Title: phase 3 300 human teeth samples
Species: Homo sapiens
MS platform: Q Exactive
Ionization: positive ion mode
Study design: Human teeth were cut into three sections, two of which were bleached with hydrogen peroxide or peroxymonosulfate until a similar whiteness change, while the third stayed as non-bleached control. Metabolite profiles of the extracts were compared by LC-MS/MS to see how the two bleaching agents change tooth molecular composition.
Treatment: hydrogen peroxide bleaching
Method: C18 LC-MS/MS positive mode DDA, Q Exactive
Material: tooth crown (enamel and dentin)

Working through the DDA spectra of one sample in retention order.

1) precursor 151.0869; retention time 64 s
82.065; 2 <C5H8N+ (loss of C3H3NO)>,
94.029; 6 <C5H4NO+ (loss of C3H7N)>,
95.061; 1 <C5H7N2+ (loss of C3H4O)>,
99.092; 1,
106.066; 1 <C7H8N+ (loss of CH3NO)>,
108.081; 1 <C7H10N+ (loss of HNCO)>,
109.077; 1 <C6H9N2+ (loss of C2H2O)>,
110.060; 1 <C6H8NO+ (loss of C2H3N)>,
123.092; 1 <C7H11N2+ (loss of CO)>,
124.076; 2 <C7H10NO+ (loss of HCN)>,
128.019; 1,
133.076; 1 <C8H9N2+ (loss of H2O)>,
134.060; 1 <C8H8NO+ (loss of NH3)>,
134.097; 1,
141.066; 1,
151.087; 100 <C8H11N2O+ precursor>
Result: Ion formula C8H11N2O+; adduct and structure open. Estimated probability 1.00.

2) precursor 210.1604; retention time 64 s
68.050; 9 <C4H6N+>,
70.065; 28 <C4H8N+>,
84.081; 10 <C5H10N+>,
86.060; 10 <C4H8NO+>,
97.076; 14 <C5H9N2+>,
105.034; 16 <C7H5O+>,
111.092; 10 <C6H11N2+ (loss of C5H9NO)>,
137.071; 13 <C7H9N2O+ (loss of C4H11N)>,
139.087; 50 <C7H11N2O+ (loss of C4H9N)>,
141.103; 12 <C7H13N2O+ (loss of C4H7N)>,
149.060; 37,
150.092; 9 <C9H12NO+ (loss of C2H8N2)>,
151.087; 19 <C8H11N2O+ (loss of C3H9N)>,
165.103; 67 <C9H13N2O+ (loss of C2H7N)>,
165.139; 10 <C10H17N2+ (loss of CH3NO)>,
166.087; 11,
167.118; 10 <C9H15N2O+ (loss of C2H5N)>,
179.082; 12,
179.118; 13 <C10H15N2O+ (loss of CH5N)>,
193.097; 59,
193.134; 44 <C11H17N2O+ (loss of NH3)>,
210.161; 100 <C11H20N3O+ precursor>
Result: Ion formula C11H20N3O+; adduct and structure open. This ion alone may not settle the call. Estimated probability 0.97.

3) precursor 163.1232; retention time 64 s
68.050; 11 <C4H6N+ (loss of C6H9N)>,
70.066; 44 <C4H8N+ (loss of C6H7N)>,
91.054; 12 <C7H7+ (loss of C3H8N2)>,
94.065; 47 <C6H8N+ (loss of C4H7N)>,
96.081; 12 <C6H10N+ (loss of C4H5N)>,
105.034; 13,
106.066; 12 <C7H8N+ (loss of C3H7N)>,
107.049; 27,
108.045; 37,
108.081; 52 <C7H10N+ (loss of C3H5N)>,
120.081; 18 <C8H10N+ (loss of C2H5N)>,
122.097; 14 <C8H12N+ (loss of C2H3N)>,
123.092; 11 <C7H11N2+ (loss of C3H4)>,
124.076; 19,
134.097; 100 <C9H12N+ (loss of CH3N)>,
137.071; 34,
137.108; 25 <C8H13N2+ (loss of C2H2)>,
138.092; 20,
146.060; 55,
148.076; 32,
148.112; 35
Result: Ion formula C10H15N2+; adduct and structure open. Estimated probability 0.97.

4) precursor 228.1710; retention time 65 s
70.066; 100 <C4H8N+>,
72.081; 27 <C4H10N+>,
84.081; 10 <C5H10N+>,
86.097; 31 <C5H12N+>,
98.060; 10 <C5H8NO+>,
112.076; 10 <C6H10NO+>,
114.092; 36 <C6H12NO+>,
115.087; 31 <C5H11N2O+>,
116.071; 37 <C5H10NO2+>,
127.087; 56 <C6H11N2O+>,
154.086; 14 <C8H12NO2+ (loss of C3H10N2)>,
155.082; 20 <C7H11N2O2+ (loss of C4H11N)>,
157.134; 10 <C8H17N2O+ (loss of C3H5NO)>,
165.103; 19 <C9H13N2O+ (loss of C2H9NO)>,
166.087; 9,
171.150; 41 <C9H19N2O+ (loss of C2H3NO)>,
183.114; 26 <C9H15N2O2+ (loss of C2H7N)>,
183.150; 14 <C10H19N2O+ (loss of CH3NO)>,
196.109; 14,
210.125; 11,
211.144; 19 <C11H19N2O2+ (loss of NH3)>,
228.171; 9 <C11H22N3O2+ precursor>
Result: Tentative composition C11H22N3O2+. Estimated probability 0.52.

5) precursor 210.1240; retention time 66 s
70.065; 19 <C4H8N+>,
72.081; 10 <C4H10N+>,
84.081; 10 <C5H10N+>,
97.076; 10 <C5H9N2+>,
105.034; 13 <C7H5O+>,
109.077; 8 <C6H9N2+>,
110.060; 12 <C6H8NO+>,
125.108; 6 <C7H13N2+ (loss of C3H3NO2)>,
137.071; 8 <C7H9N2O+ (loss of C3H7NO)>,
138.056; 9 <C7H8NO2+ (loss of C3H8N2)>,
139.087; 77 <C7H11N2O+ (loss of C3H5NO)>,
149.060; 26 <C9H9O2+ (loss of CH7N3)>,
151.087; 12 <C8H11N2O+ (loss of C2H5NO)>,
151.124; 8 <C9H15N2+ (loss of CHNO2)>,
165.103; 38 <C9H13N2O+ (loss of CH3NO)>,
167.119; 14 <C9H15N2O+ (loss of HNCO)>,
182.166; 8,
191.119; 9,
192.114; 16 <C10H14N3O+ (loss of H2O)>,
193.098; 51 <C10H13N2O2+ (loss of NH3)>,
193.134; 36,
210.125; 100 <C10H16N3O2+ precursor>
Result: Ion formula C10H16N3O2+; adduct and structure open. Estimated probability 0.97.

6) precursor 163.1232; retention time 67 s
70.065; 47 <C4H8N+ (loss of C6H7N)>,
72.081; 20 <C4H10N+ (loss of C6H5N)>,
84.081; 20 <C5H10N+ (loss of C5H5N)>,
94.065; 32 <C6H8N+ (loss of C4H7N)>,
95.060; 100 <C5H7N2+ (loss of C5H8)>,
96.045; 19,
96.081; 35 <C6H10N+ (loss of C4H5N)>,
107.049; 33,
108.045; 28,
108.081; 47 <C7H10N+ (loss of C3H5N)>,
120.081; 50 <C8H10N+ (loss of C2H5N)>,
122.096; 36 <C8H12N+ (loss of C2H3N)>,
124.076; 34,
134.097; 70 <C9H12N+ (loss of CH3N)>,
137.071; 35,
138.092; 62,
147.055; 26,
147.092; 51 <C9H11N2+ (loss of CH4)>,
148.077; 47,
148.112; 71,
149.097; 19,
149.108; 23 <C9H13N2+ (loss of CH2)>
Result: Ion formula C10H15N2+; adduct and structure open. Estimated probability 0.97.

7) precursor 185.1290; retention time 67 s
57.034; 3,
70.066; 12 <C4H8N+>,
72.081; 100 <C4H10N+>,
84.081; 5 <C5H10N+>,
86.060; 3,
95.085; 3,
98.060; 3,
112.076; 5 <C6H10NO+ (loss of C3H7NO)>,
114.055; 10 <C5H8NO2+ (loss of C4H9N)>,
114.957; 2,
122.060; 2,
126.092; 4 <C7H12NO+ (loss of C2H5NO)>,
129.103; 46 <C6H13N2O+ (loss of C3H4O)>,
140.071; 9 <C7H10NO2+ (loss of C2H7N)>,
140.107; 6 <C8H14NO+ (loss of CH3NO)>,
143.119; 4 <C7H15N2O+ (loss of C2H2O)>,
154.086; 8 <C8H12NO2+ (loss of CH5N)>,
167.081; 3,
167.118; 8 <C9H15N2O+ (loss of H2O)>,
168.102; 7 <C9H14NO2+ (loss of NH3)>,
168.138; 2,
185.129; 7 <C9H17N2O2+ precursor>
Result: Ion formula C9H17N2O2+; adduct and structure open. Estimated probability 0.99.

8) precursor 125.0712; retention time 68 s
53.039; 2,
55.895; 1,
67.042; 2,
71.910; 2,
80.050; 4,
82.065; 100 <C5H8N+ (loss of HNCO)>,
84.960; 23,
108.045; 66 <C6H6NO+ (loss of NH3)>,
116.916; 1,
125.071; 18 <C6H9N2O+ precursor>
Result: Ion formula C6H9N2O+; adduct and structure open. Estimated probability 1.00.

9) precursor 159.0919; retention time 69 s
80.050; 37 <C5H6N+ (loss of C5H5N)>,
94.065; 29 <C6H8N+ (loss of C4H3N)>,
114.033; 27,
121.076; 100 <C7H9N2+ (loss of C3H2)>,
132.068; 27 <C8H8N2+•>,
134.060; 41
Result: Ion C10H11N2+, likely [M+H]+ of C10H10N2; structure open. Estimated probability 0.90.

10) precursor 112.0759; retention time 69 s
55.055; 11 <C4H7+ (loss of C2H3NO)>,
56.050; 28 <C3H6N+ (loss of C3H4O)>,
57.070; 8 <C4H9+ (loss of C2HNO)>,
58.029; 100 <C2H4NO+ (loss of C4H6)>,
67.055; 14 <C5H7+ (loss of CH3NO)>,
68.069; 8,
69.070; 23 <C5H9+ (loss of HNCO)>,
70.066; 63 <C4H8N+ (loss of C2H2O)>,
70.074; 10,
72.081; 10,
72.937; 9,
83.049; 16 <C5H7O+ (loss of CH3N)>,
85.084; 13,
85.897; 8,
86.060; 11 <C4H8NO+ (loss of C2H2)>,
96.053; 14,
96.081; 14
Result: Ion formula C6H10NO+; adduct and structure open. Estimated probability 0.98.

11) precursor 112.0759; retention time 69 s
56.050; 1 <C3H6N+ (loss of C3H4O)>,
58.029; 2 <C2H4NO+ (loss of C4H6)>,
67.055; 5 <C5H7+ (loss of CH3NO)>,
68.058; 1,
69.034; 1 <C4H5O+ (loss of C2H5N)>,
69.070; 7 <C5H9+ (loss of HNCO)>,
70.066; 10 <C4H8N+ (loss of C2H2O)>,
71.069; 1,
84.081; 11 <C5H10N+ (loss of CO)>,
85.084; 1,
94.065; 9 <C6H8N+ (loss of H2O)>,
95.049; 11 <C6H7O+ (loss of NH3)>,
96.053; 1,
97.053; 1,
112.076; 100 <C6H10NO+ precursor>
Result: Ion formula C6H10NO+; adduct and structure open. Estimated probability 1.00.

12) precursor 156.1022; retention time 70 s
70.066; 4 <C4H8N+ (loss of C4H6O2)>,
72.081; 4 <C4H10N+ (loss of C4H4O2)>,
96.081; 4 <C6H10N+ (loss of C2H4O2)>,
98.061; 3 <C5H8NO+ (loss of C3H6O)>,
112.076; 4 <C6H10NO+ (loss of C2H4O)>,
113.108; 3,
114.092; 7 <C6H12NO+ (loss of C2H2O)>,
124.076; 23 <C7H10NO+ (loss of CH4O)>,
138.092; 17 <C8H12NO+ (loss of H2O)>,
139.981; 3,
156.102; 100 <C8H14NO2+ precursor>
Result: Ion formula C8H14NO2+; adduct and structure open. Estimated probability 1.00.

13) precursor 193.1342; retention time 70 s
70.065; 7 <C4H8N+>,
80.050; 3 <C5H6N+>,
87.044; 3,
105.070; 3 <C8H9+ (loss of C3H8N2O)>,
124.076; 4 <C7H10NO+ (loss of C4H7N)>,
137.108; 2 <C8H13N2+ (loss of C3H4O)>,
147.092; 3 <C9H11N2+ (loss of C2H6O)>,
148.076; 4 <C9H10NO+ (loss of C2H7N)>,
148.087; 2,
149.108; 4 <C9H13N2+ (loss of C2H4O)>,
150.091; 2 <C9H12NO+ (loss of C2H5N)>,
151.088; 3 <C8H11N2O+ (loss of C3H6)>,
159.041; 2,
162.091; 3 <C10H12NO+ (loss of CH5N)>,
164.107; 6 <C10H14NO+ (loss of CH3N)>,
165.103; 18 <C9H13N2O+ (loss of C2H4)>,
174.092; 2,
175.087; 5,
175.123; 4 <C11H15N2+ (loss of H2O)>,
176.070; 5,
176.107; 48 <C11H14NO+ (loss of NH3)>,
193.134; 100 <C11H17N2O+ precursor>
Result: Ion formula C11H17N2O+; adduct and structure open. Estimated probability 0.96.

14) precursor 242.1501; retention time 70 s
70.066; 25 <C4H8N+>,
72.081; 10 <C4H10N+>,
84.045; 26 <C4H6NO+>,
84.081; 10 <C5H10N+>,
86.097; 69 <C5H12N+>,
98.060; 6 <C5H8NO+>,
100.076; 5 <C5H10NO+>,
113.072; 7 <C5H9N2O+>,
115.087; 18 <C5H11N2O+>,
126.091; 5 <C7H12NO+>,
128.108; 6 <C7H14NO+>,
129.066; 18 <C5H9N2O2+>,
141.066; 7 <C6H9N2O2+>,
142.087; 5 <C7H12NO2+>,
154.086; 9 <C8H12NO2+ (loss of C3H8N2O)>,
193.098; 6 <C10H13N2O2+ (loss of CH7NO)>,
197.092; 5 <C9H13N2O3+ (loss of C2H7N)>,
197.129; 100 <C10H17N2O2+ (loss of CH3NO)>,
224.140; 10 <C11H18N3O2+ (loss of H2O)>,
225.104; 5,
225.123; 37 <C11H17N2O3+ (loss of NH3)>,
226.128; 5
Result: Ion formula C11H20N3O3+; adduct and structure open. Class: Carboxylic acids and derivatives. Estimated probability 1.00.
Ranked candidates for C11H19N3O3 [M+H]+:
  CC(C)CC1NC(=O)C(CCC(N)=O)NC1=O: 0.50
  CC(C)CC(NC(=O)C1CCC(=O)N1)C(N)=O: 0.14
  other: 0.36

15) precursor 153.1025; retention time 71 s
59.073; 3,
68.050; 9 <C4H6N+ (loss of C4H7NO)>,
70.066; 5 <C4H8N+ (loss of C4H5NO)>,
84.081; 3 <C5H10N+ (loss of C3H3NO)>,
85.076; 8 <C4H9N2+ (loss of C4H4O)>,
91.054; 3 <C7H7+ (loss of CH6N2O)>,
93.070; 3 <C7H9+ (loss of CH4N2O)>,
94.065; 5 <C6H8N+ (loss of C2H5NO)>,
108.081; 6 <C7H10N+ (loss of CH3NO)>,
110.060; 4 <C6H8NO+ (loss of C2H5N)>,
110.084; 3,
110.097; 17 <C7H12N+ (loss of HNCO)>,
111.056; 4 <C5H7N2O+ (loss of C3H6)>,
111.081; 4 <C7H11O+ (loss of CH2N2)>,
111.092; 11 <C6H11N2+ (loss of C2H2O)>,
111.099; 2,
112.076; 4 <C6H10NO+ (loss of C2H3N)>,
124.076; 5 <C7H10NO+ (loss of CH3N)>,
125.107; 5 <C7H13N2+ (loss of CO)>,
136.076; 7 <C8H10NO+ (loss of NH3)>,
141.015; 3,
153.102; 100 <C8H13N2O+ precursor>
Result: Ion formula C8H13N2O+; adduct and structure open. Estimated probability 0.99.

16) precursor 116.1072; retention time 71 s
52.899; 1,
55.055; 1,
56.050; 2 <C3H6N+ (loss of C3H8O)>,
56.058; 1,
57.034; 6 <C3H5O+ (loss of C3H9N)>,
57.070; 7 <C4H9+ (loss of C2H5NO)>,
58.029; 6 <C2H4NO+ (loss of C4H10)>,
60.045; 1,
60.081; 4 <C3H10N+ (loss of C3H4O)>,
70.066; 5 <C4H8N+ (loss of C2H6O)>,
72.081; 2 <C4H10N+ (loss of C2H4O)>,
74.060; 35 <C3H8NO+ (loss of C3H6)>,
85.065; 1 <C5H9O+ (loss of CH5N)>,
97.065; 1,
98.097; 3 <C6H12N+ (loss of H2O)>,
116.107; 100 <C6H14NO+ precursor>
Result: Ion formula C6H14NO+; adduct and structure open. Estimated probability 1.00.

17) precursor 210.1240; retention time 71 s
70.066; 11 <C4H8N+>,
72.081; 10 <C4H10N+>,
84.045; 3 <C4H6NO+>,
86.097; 3 <C5H12N+>,
87.044; 5 <C4H7O2+>,
105.034; 4 <C7H5O+>,
112.040; 12 <C5H6NO2+ (loss of C5H10N2)>,
113.071; 3 <C5H9N2O+ (loss of C5H7NO)>,
140.035; 4,
141.103; 3 <C7H13N2O+ (loss of C3H3NO)>,
149.060; 9 <C9H9O2+ (loss of CH7N3)>,
150.092; 4 <C9H12NO+ (loss of CH4N2O)>,
151.087; 4 <C8H11N2O+ (loss of C2H5NO)>,
153.102; 8 <C8H13N2O+ (loss of C2H3NO)>,
154.123; 3 <C9H16NO+ (loss of CN2O)>,
165.103; 34 <C9H13N2O+ (loss of CH3NO)>,
179.081; 3 <C9H11N2O2+ (loss of CH5N)>,
191.119; 3,
192.114; 4 <C10H14N3O+ (loss of H2O)>,
193.098; 41 <C10H13N2O2+ (loss of NH3)>,
193.134; 6,
210.124; 100 <C10H16N3O2+ precursor>
Result: Ion formula C10H16N3O2+; adduct and structure open. Estimated probability 0.97.

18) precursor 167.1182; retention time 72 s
70.066; 48 <C4H8N+ (loss of C5H7NO)>,
81.070; 33 <C6H9+ (loss of C3H6N2O)>,
96.081; 10 <C6H10N+ (loss of C3H5NO)>,
100.076; 7 <C5H10NO+ (loss of C4H5N)>,
100.113; 8 <C6H14N+ (loss of C3HNO)>,
109.065; 100 <C7H9O+ (loss of C2H6N2)>,
110.060; 9 <C6H8NO+ (loss of C3H7N)>,
111.044; 34,
113.071; 64 <C5H9N2O+ (loss of C4H6)>,
123.081; 48 <C8H11O+ (loss of CH4N2)>,
124.076; 54 <C7H10NO+ (loss of C2H5N)>,
126.055; 11,
127.076; 24,
127.087; 10 <C6H11N2O+ (loss of C3H4)>,
138.055; 13,
141.091; 8,
151.076; 14,
151.087; 18 <C8H11N2O+ (loss of CH4)>,
151.112; 10,
152.035; 10,
152.071; 50,
152.108; 16
Result: Ion formula C9H15N2O+; adduct and structure open. Estimated probability 0.98.

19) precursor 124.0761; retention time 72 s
56.050; 3 <C3H6N+ (loss of C4H4O)>,
68.050; 4 <C4H6N+ (loss of C3H4O)>,
79.055; 5 <C6H7+ (loss of CH3NO)>,
81.070; 8 <C6H9+ (loss of HNCO)>,
82.065; 14 <C5H8N+ (loss of C2H2O)>,
91.958; 2,
96.044; 4 <C5H6NO+ (loss of C2H4)>,
96.081; 17 <C6H10N+ (loss of CO)>,
106.065; 4 <C7H8N+ (loss of H2O)>,
108.045; 11 <C6H6NO+ (loss of CH4)>,
124.076; 100 <C7H10NO+ precursor>
Result: Ion formula C7H10NO+; adduct and structure open. Estimated probability 1.00.

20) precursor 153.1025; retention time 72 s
58.066; 3,
68.050; 3,
69.070; 4,
70.066; 15 <C4H8N+ (loss of C4H5NO)>,
83.050; 4,
84.081; 68 <C5H10N+ (loss of C3H3NO)>,
94.065; 6 <C6H8N+ (loss of C2H5NO)>,
96.081; 6 <C6H10N+ (loss of C2H3NO)>,
97.077; 3,
100.076; 3,
108.081; 4,
110.060; 4,
110.097; 5 <C7H12N+ (loss of HNCO)>,
111.081; 4 <C7H11O+ (loss of CH2N2)>,
111.092; 6 <C6H11N2+ (loss of C2H2O)>,
112.076; 13 <C6H10NO+ (loss of C2H3N)>,
113.108; 32,
125.108; 3,
126.091; 13 <C7H12NO+ (loss of HCN)>,
127.087; 100 <C6H11N2O+ (loss of C2H2)>,
136.076; 16 <C8H10NO+ (loss of NH3)>,
153.103; 60 <C8H13N2O+ precursor>
Result: Tentative composition C8H13N2O+. Estimated probability 0.81.

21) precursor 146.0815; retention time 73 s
53.039; 6 <C4H5+ (loss of C2H7NO3)>,
55.055; 4,
70.066; 100 <C4H8N+ (loss of C2H4O3)>,
71.068; 1,
85.065; 24 <C5H9O+ (loss of CH3NO2)>,
87.068; 5,
96.044; 4 <C5H6NO+ (loss of CH6O2)>,
102.092; 43 <C5H12NO+ (loss of CO2)>,
114.055; 47 <C5H8NO2+ (loss of CH4O)>,
128.071; 3,
146.081; 3 <C6H12NO3+ precursor>
Result: Ion formula C6H12NO3+; adduct and structure open. Estimated probability 1.00.

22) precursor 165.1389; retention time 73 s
70.065; 3,
72.081; 4,
82.065; 4 <C5H8N+ (loss of C5H9N)>,
84.081; 2,
94.065; 4 <C6H8N+ (loss of C4H9N)>,
96.081; 2,
97.076; 3,
105.034; 2,
108.045; 3,
108.081; 4 <C7H10N+ (loss of C3H7N)>,
120.081; 8 <C8H10N+ (loss of C2H7N)>,
122.060; 3,
122.097; 2,
124.076; 4,
137.108; 4 <C8H13N2+ (loss of C2H4)>,
138.055; 2,
138.092; 3,
147.056; 4,
148.076; 10,
148.112; 100 <C10H14N+ (loss of NH3)>,
149.116; 4,
165.139; 68 <C10H17N2+ precursor>
Result: Ion formula C10H17N2+; adduct and structure open. Estimated probability 1.00.

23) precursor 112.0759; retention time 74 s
67.055; 8 <C5H7+ (loss of CH3NO)>,
68.058; 1,
69.034; 3 <C4H5O+ (loss of C2H5N)>,
69.070; 30 <C5H9+ (loss of HNCO)>,
70.065; 11 <C4H8N+ (loss of C2H2O)>,
79.089; 1,
83.037; 3,
84.045; 2 <C4H6NO+ (loss of C2H4)>,
84.081; 5 <C5H10N+ (loss of CO)>,
94.065; 2 <C6H8N+ (loss of H2O)>,
95.049; 14 <C6H7O+ (loss of NH3)>,
112.076; 100 <C6H10NO+ precursor>
Result: Ion formula C6H10NO+; adduct and structure open. Estimated probability 1.00.

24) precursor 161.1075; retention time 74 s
71.049; 2,
101.950; 3,
105.070; 4 <C8H9+ (loss of C2H4N2)>,
144.081; 4 <C10H10N+ (loss of NH3)>,
156.856; 2,
161.108; 100 <C10H13N2+ precursor>
Result: Ion C10H13N2+, likely [M+H]+ of C10H12N2; structure open. Estimated probability 0.96.
Ranked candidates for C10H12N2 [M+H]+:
  Tryptamine, NCCc1c[nH]c2ccccc12: 0.26
  (2-methylindolizin-8-yl)methanamine, Cc1cc2c(CN)cccn2c1: 0.13
  7-methyl-1,2-dihydroisoquinolin-1-amine, Cc1ccc2c(c1)C(N)NC=C2: 0.12
  other: 0.49

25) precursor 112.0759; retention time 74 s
55.055; 9 <C4H7+ (loss of C2H3NO)>,
57.070; 6 <C4H9+ (loss of C2HNO)>,
58.029; 14 <C2H4NO+ (loss of C4H6)>,
69.070; 9 <C5H9+ (loss of HNCO)>,
70.065; 86 <C4H8N+ (loss of C2H2O)>,
72.045; 5 <C3H6NO+ (loss of C3H4)>,
72.081; 9,
72.937; 8,
79.055; 5,
81.019; 4,
83.049; 100 <C5H7O+ (loss of CH3N)>,
86.060; 5 <C4H8NO+ (loss of C2H2)>,
90.860; 4,
96.081; 9
Result: Ion formula C6H10NO+; adduct and structure open. Estimated probability 1.00.
Ranked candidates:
  3-methyl-N-methylidenebut-2-enamide, C=NC(=O)C=C(C)C as [M+H]+: 0.11
  N-(hydroxymethyl)-3-methylbut-2-enamide, CC(C)=CC(=O)NCO as [M+H-H2O]+: 0.04
  other: 0.85
